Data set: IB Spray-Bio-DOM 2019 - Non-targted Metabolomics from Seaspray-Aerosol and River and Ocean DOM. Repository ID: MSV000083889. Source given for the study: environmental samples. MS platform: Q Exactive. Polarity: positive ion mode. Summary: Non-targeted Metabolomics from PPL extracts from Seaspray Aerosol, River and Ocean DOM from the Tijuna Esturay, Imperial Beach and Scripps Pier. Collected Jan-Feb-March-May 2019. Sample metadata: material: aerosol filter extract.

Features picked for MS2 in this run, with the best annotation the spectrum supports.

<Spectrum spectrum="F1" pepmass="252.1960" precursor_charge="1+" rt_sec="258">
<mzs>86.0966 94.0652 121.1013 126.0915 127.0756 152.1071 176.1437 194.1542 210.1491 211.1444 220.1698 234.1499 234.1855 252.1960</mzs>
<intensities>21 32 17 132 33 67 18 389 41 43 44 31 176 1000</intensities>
<ion>"C5H12N+ loss of C10H14O2" "C6H8N+ loss of C9H18O2" "C9H13+ loss of C6H13NO2" "C7H12NO+ loss of C8H14O" "C7H11O2+ loss of C8H15N" "C9H14NO+ loss of C6H12O" "C12H18N+ loss of C3H8O2" "C12H20NO+ loss of C3H6O" "C12H20NO2+ loss of C3H6" "" "C14H22NO+ loss of CH4O" "" "C15H24NO+ loss of H2O" "precursor"</ion>
</Spectrum>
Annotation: The ion is C15H26NO2+.

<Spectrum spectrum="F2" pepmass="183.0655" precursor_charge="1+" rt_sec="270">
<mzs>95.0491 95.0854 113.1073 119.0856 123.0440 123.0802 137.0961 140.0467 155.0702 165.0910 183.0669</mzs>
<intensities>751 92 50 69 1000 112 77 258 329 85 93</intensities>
<ion>"C6H7O+ loss of C3H4O3" "C7H11+ loss of C2O4" "" "" "C7H7O2+ loss of C2H4O2" "" "" "C7H8O3+•" "C8H11O3+ loss of CO" "" "precursor"</ion>
</Spectrum>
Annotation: Ion C9H11O4+, likely [M+H]+ of C9H10O4; structure open.
Chance of each structure for C9H10O4 [M+H]+: Syringaldehyde, COc1cc(C=O)cc(OC)c1O 0.28; 5-hydroxy-2,4-dimethoxybenzaldehyde, COc1cc(OC)c(C=O)cc1O 0.03; 4-hydroxy-2,5-dimethoxybenzaldehyde, COc1cc(C=O)c(OC)cc1O 0.03; other 0.66

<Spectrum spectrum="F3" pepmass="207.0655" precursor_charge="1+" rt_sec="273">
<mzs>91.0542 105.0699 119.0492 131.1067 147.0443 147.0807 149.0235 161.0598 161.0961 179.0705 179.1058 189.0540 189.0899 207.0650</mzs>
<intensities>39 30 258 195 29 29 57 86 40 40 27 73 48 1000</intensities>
<ion>"C7H7+ loss of C4H4O4" "C8H9+ loss of C3H2O4" "C8H7O+ loss of C3H4O3" "" "C9H7O2+ loss of C2H4O2" "" "C8H5O3+ loss of C3H6O" "C10H9O2+ loss of CH2O2" "" "C10H11O3+ loss of CO" "" "C11H9O3+ loss of H2O" "" "precursor"</ion>
</Spectrum>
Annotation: The ion is C11H11O4+.
